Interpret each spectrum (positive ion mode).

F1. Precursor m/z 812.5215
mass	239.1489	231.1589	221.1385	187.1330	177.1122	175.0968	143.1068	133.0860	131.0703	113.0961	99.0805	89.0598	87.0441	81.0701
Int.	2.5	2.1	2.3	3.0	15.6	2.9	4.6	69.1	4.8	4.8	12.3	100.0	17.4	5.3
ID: Ion C36H78NO18+, likely [M+NH4]+ of C36H74O18; structure open. Class: Organooxygen compounds. Estimated probability 0.91. tR 362 s.
Chance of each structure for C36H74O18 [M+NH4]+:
- CCC(COCCOCCOCCOCCOCCO)(COCCOCCOCCOCCOCCO)COCCOCCOCCOCCOCCO (0.30)
- CCC(COCCOCCOCCOCCO)(COCCOCCOCCOCCO)COCCOCCOCCOCCOCCOCCOCCO (in silico) (0.05)
- CCC(CO)(COCCOCCOCCOCCOCCOCCOCCO)COCCOCCOCCOCCOCCOCCOCCOCCO (in silico) (0.04)
- other (0.61)
Fragment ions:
- 177.1122: C8H17O4+
- 143.1068: C8H15O2+
- 133.0860: C6H13O3+
- 131.0703: C6H11O3+
- 113.0961: C7H13O+
- 99.0805: C6H11O+
- 89.0598: C4H9O2+
- 87.0441: C4H7O2+
- 81.0701: C6H9+

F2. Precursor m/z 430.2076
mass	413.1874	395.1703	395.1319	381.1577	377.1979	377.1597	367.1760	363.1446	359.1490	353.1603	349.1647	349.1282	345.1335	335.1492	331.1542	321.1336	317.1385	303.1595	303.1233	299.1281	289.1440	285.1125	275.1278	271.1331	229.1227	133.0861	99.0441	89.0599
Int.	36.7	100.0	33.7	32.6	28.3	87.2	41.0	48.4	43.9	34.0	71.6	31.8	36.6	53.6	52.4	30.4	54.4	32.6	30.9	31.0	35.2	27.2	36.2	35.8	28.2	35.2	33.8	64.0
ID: Ion C20H32NO9+, likely [M+NH4]+ of C20H28O9; structure open. Estimated probability 0.98. tR 365 s.
Fragment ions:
- 395.1703: C20H27O8+ loss of H2O + NH3
- 377.1597: C20H25O7+ loss of 2 H2O + NH3
- 367.1760: C19H27O7+ loss of CH5NO2
- 363.1446: C19H23O7+ loss of CH9NO2
- 359.1490: C20H23O6+ loss of H9NO3
- 353.1603: C18H25O7+ loss of C2H7NO2
- 349.1647: C19H25O6+ loss of CH7NO3
- 349.1282: C18H21O7+ loss of C2H11NO2
- 345.1335: C19H21O6+ loss of CH11NO3
- 335.1492: C18H23O6+ loss of C2H9NO3
- 331.1542: C19H23O5+ loss of CH9NO4
- 321.1336: C17H21O6+ loss of C3H11NO3
- 317.1385: C18H21O5+ loss of C2H11NO4
- 303.1595: C18H23O4+ loss of C2H9NO5
- 303.1233: C17H19O5+ loss of C3H13NO4
- 299.1281: C18H19O4+ loss of C2H13NO5
- 289.1440: C17H21O4+ loss of C3H11NO5
- 285.1125: C17H17O4+ loss of C3H15NO5
- 271.1331: C17H19O3+ loss of C3H13NO6
- 229.1227: C15H17O2+
- 133.0861: C6H13O3+
- 99.0441: C5H7O2+
- 89.0599: C4H9O2+

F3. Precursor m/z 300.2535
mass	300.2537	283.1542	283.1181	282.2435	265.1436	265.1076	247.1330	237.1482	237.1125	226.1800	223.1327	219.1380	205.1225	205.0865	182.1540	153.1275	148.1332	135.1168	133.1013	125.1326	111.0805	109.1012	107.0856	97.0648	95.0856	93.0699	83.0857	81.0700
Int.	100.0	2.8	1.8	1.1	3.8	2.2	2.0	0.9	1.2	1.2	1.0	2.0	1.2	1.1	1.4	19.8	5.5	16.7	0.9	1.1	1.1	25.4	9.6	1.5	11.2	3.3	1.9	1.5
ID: Ion C17H34NO3+, likely [M+H]+ of C17H33NO3; structure open. Estimated probability 0.87. tR 366 s.
Fragment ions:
- 300.2537: precursor
- 282.2435: C17H32NO2+ loss of H2O
- 226.1800: C13H24NO2+ loss of C4H10O
- 182.1540: C11H20NO+ loss of C6H14O2
- 153.1275: C10H17O+ loss of C7H17NO2
- 148.1332: C7H18NO2+ loss of C10H16O
- 135.1168: C10H15+ loss of C7H19NO3
- 125.1326: C9H17+ loss of C8H17NO3
- 111.0805: C7H11O+ loss of C10H23NO2
- 109.1012: C8H13+ loss of C9H21NO3
- 107.0856: C8H11+ loss of C9H23NO3
- 97.0648: C6H9O+
- 95.0856: C7H11+
- 93.0699: C7H9+
- 83.0857: C6H11+
- 81.0700: C6H9+

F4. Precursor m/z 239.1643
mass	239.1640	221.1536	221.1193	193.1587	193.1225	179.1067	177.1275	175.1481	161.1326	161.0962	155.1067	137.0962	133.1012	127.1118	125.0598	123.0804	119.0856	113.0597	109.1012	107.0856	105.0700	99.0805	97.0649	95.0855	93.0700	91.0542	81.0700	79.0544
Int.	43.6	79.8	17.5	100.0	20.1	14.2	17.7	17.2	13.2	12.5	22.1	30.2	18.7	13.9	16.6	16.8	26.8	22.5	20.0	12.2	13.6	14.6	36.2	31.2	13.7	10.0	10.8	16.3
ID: Composition C14H23O3+; not identified further. Estimated probability 1.00. tR 366 s.
Fragment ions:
- 239.1640: precursor
- 221.1536: C14H21O2+ loss of H2O
- 193.1587: C13H21O+ loss of CH2O2
- 193.1225: C12H17O2+ loss of C2H6O
- 179.1067: C11H15O2+ loss of C3H8O
- 177.1275: C12H17O+ loss of C2H6O2
- 175.1481: C13H19+ loss of CH2O2 + H2O
- 161.1326: C12H17+ loss of C2H6O3
- 161.0962: C11H13O+ loss of C3H10O2
- 155.1067: C9H15O2+ loss of C5H8O
- 137.0962: C9H13O+ loss of C5H10O2
- 133.1012: C10H13+ loss of C4H10O3
- 127.1118: C8H15O+ loss of C6H8O2
- 125.0598: C7H9O2+ loss of C7H14O
- 123.0804: C8H11O+ loss of C6H12O2
- 119.0856: C9H11+ loss of C5H12O3
- 113.0597: C6H9O2+ loss of C8H14O
- 109.1012: C8H13+ loss of C6H10O3
- 107.0856: C8H11+ loss of C6H12O3
- 105.0700: C8H9+ loss of C6H14O3
- 99.0805: C6H11O+ loss of C8H12O2
- 97.0649: C6H9O+ loss of C8H14O2
- 95.0855: C7H11+ loss of C7H12O3
- 93.0700: C7H9+ loss of C7H14O3
- 91.0542: C7H7+ loss of C7H16O3
- 81.0700: C6H9+ loss of C8H14O3
- 79.0544: C6H7+ loss of C8H16O3

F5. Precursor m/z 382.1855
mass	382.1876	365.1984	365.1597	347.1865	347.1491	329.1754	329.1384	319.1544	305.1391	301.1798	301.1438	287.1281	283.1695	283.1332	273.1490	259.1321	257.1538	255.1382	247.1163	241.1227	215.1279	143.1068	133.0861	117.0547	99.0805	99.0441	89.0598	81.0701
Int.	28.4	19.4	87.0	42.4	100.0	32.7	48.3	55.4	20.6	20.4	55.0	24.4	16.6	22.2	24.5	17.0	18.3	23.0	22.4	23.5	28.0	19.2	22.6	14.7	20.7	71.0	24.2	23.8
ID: Ion C19H28NO7+, likely [M+NH4]+ of C19H24O7; structure open. Estimated probability 0.98. tR 367 s.
Fragment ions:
- 382.1876: precursor
- 365.1597: C19H25O7+ loss of NH3
- 347.1491: C19H23O6+ loss of H2O + NH3
- 329.1384: C19H21O5+ loss of 2 H2O + NH3
- 319.1544: C18H23O5+ loss of CH5NO2
- 305.1391: C17H21O5+ loss of C2H7NO2
- 301.1438: C18H21O4+ loss of CH7NO3
- 287.1281: C17H19O4+ loss of C2H9NO3
- 283.1332: C18H19O3+ loss of CH9NO4
- 273.1490: C17H21O3+ loss of C2H7NO4
- 259.1321: C16H19O3+ loss of C3H9NO4
- 257.1538: C17H21O2+ loss of C2H7NO5
- 255.1382: C17H19O2+ loss of C2H9NO5
- 241.1227: C16H17O2+ loss of C3H11NO5
- 215.1279: C11H19O4+ loss of C8H9NO3
- 143.1068: C8H15O2+
- 133.0861: C6H13O3+
- 117.0547: C5H9O3+
- 99.0805: C6H11O+
- 99.0441: C5H7O2+
- 89.0598: C4H9O2+
- 81.0701: C6H9+

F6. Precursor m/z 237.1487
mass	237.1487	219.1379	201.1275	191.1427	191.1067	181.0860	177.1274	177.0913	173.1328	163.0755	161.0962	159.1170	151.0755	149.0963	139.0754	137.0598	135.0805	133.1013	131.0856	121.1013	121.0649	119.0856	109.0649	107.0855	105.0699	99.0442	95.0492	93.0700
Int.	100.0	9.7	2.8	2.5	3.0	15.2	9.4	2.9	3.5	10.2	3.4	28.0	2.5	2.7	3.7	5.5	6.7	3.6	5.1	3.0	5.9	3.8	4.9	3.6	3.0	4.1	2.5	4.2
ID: Ion C14H21O3+, likely [M+H]+ of C14H20O3; structure open. Estimated probability 0.90. tR 371 s.
Fragment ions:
- 237.1487: precursor
- 219.1379: C14H19O2+ loss of H2O
- 201.1275: C14H17O+ loss of 2 H2O
- 191.1427: C13H19O+ loss of CH2O2
- 191.1067: C12H15O2+ loss of C2H6O
- 181.0860: C10H13O3+ loss of C4H8
- 177.1274: C12H17O+ loss of C2H4O2
- 177.0913: C11H13O2+ loss of C3H8O
- 173.1328: C13H17+ loss of CH2O2 + H2O
- 163.0755: C10H11O2+ loss of C4H10O
- 161.0962: C11H13O+ loss of C3H8O2
- 159.1170: C12H15+ loss of C2H6O3
- 151.0755: C9H11O2+ loss of C5H10O
- 149.0963: C10H13O+ loss of C4H8O2
- 139.0754: C8H11O2+ loss of C6H10O
- 137.0598: C8H9O2+ loss of C6H12O
- 135.0805: C9H11O+ loss of C5H10O2
- 133.1013: C10H13+ loss of C4H8O3
- 131.0856: C10H11+ loss of C4H10O3
- 121.1013: C9H13+ loss of C5H8O3
- 121.0649: C8H9O+ loss of C6H12O2
- 119.0856: C9H11+ loss of C5H10O3
- 109.0649: C7H9O+ loss of C7H12O2
- 107.0855: C8H11+ loss of C6H10O3
- 105.0699: C8H9+ loss of C6H12O3
- 99.0442: C5H7O2+ loss of C9H14O
- 95.0492: C6H7O+ loss of C8H14O2
- 93.0700: C7H9+ loss of C7H12O3

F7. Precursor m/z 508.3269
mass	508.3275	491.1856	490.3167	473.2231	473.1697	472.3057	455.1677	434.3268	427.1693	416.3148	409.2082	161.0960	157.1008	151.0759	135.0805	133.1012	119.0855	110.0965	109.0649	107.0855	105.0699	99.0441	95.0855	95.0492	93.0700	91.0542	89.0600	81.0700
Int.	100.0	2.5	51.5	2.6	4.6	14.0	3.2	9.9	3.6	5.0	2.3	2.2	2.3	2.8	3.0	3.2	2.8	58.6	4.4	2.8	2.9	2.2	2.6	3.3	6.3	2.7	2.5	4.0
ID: Composition C28H46NO7+; not identified further. Estimated probability 1.00. tR 372 s.
Fragment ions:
- 508.3275: precursor
- 490.3167: C28H44NO6+ loss of H2O
- 472.3057: C28H42NO5+ loss of 2 H2O
- 434.3268: C26H44NO4+ loss of C2H2O3
- 416.3148: C26H42NO3+ loss of C2H4O4
- 151.0759: C9H11O2+
- 135.0805: C9H11O+
- 133.1012: C10H13+
- 119.0855: C9H11+
- 110.0965: C7H12N+
- 109.0649: C7H9O+
- 107.0855: C8H11+
- 105.0699: C8H9+
- 95.0855: C7H11+
- 95.0492: C6H7O+
- 93.0700: C7H9+
- 91.0542: C7H7+
- 81.0700: C6H9+

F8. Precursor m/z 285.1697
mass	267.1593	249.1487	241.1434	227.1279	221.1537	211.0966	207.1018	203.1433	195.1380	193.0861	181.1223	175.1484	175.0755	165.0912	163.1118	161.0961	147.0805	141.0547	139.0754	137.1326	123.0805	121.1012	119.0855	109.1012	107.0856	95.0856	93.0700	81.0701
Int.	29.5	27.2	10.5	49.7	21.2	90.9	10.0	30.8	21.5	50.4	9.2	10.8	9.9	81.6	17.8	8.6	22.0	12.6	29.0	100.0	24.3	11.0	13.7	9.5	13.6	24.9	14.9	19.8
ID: Composition C15H25O5+; not identified further. Estimated probability 1.00. tR 373 s.
Fragment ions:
- 267.1593: C15H23O4+ loss of H2O
- 249.1487: C15H21O3+ loss of 2 H2O
- 241.1434: C13H21O4+ loss of C2H4O
- 227.1279: C12H19O4+ loss of C3H6O
- 221.1537: C14H21O2+ loss of CH2O2 + H2O
- 211.0966: C11H15O4+ loss of C4H10O
- 207.1018: C12H15O3+ loss of C3H10O2
- 203.1433: C14H19O+ loss of CH6O4
- 195.1380: C12H19O2+ loss of C3H6O3
- 181.1223: C11H17O2+ loss of C4H8O3
- 175.1484: C13H19+ loss of C2H6O5
- 165.0912: C10H13O2+ loss of C5H12O3
- 163.1118: C11H15O+ loss of C4H10O4
- 147.0805: C10H11O+ loss of C5H14O4
- 141.0547: C7H9O3+ loss of C8H16O2
- 139.0754: C8H11O2+ loss of C7H14O3
- 137.1326: C10H17+ loss of C5H8O5
- 123.0805: C8H11O+ loss of C7H14O4
- 121.1012: C9H13+ loss of C6H12O5
- 119.0855: C9H11+ loss of C6H14O5
- 109.1012: C8H13+ loss of C7H12O5
- 107.0856: C8H11+ loss of C7H14O5
- 95.0856: C7H11+ loss of C8H14O5
- 93.0700: C7H9+ loss of C8H16O5
- 81.0701: C6H9+

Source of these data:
Source given for the study: environmental samples
Instrument: Q Exactive
Study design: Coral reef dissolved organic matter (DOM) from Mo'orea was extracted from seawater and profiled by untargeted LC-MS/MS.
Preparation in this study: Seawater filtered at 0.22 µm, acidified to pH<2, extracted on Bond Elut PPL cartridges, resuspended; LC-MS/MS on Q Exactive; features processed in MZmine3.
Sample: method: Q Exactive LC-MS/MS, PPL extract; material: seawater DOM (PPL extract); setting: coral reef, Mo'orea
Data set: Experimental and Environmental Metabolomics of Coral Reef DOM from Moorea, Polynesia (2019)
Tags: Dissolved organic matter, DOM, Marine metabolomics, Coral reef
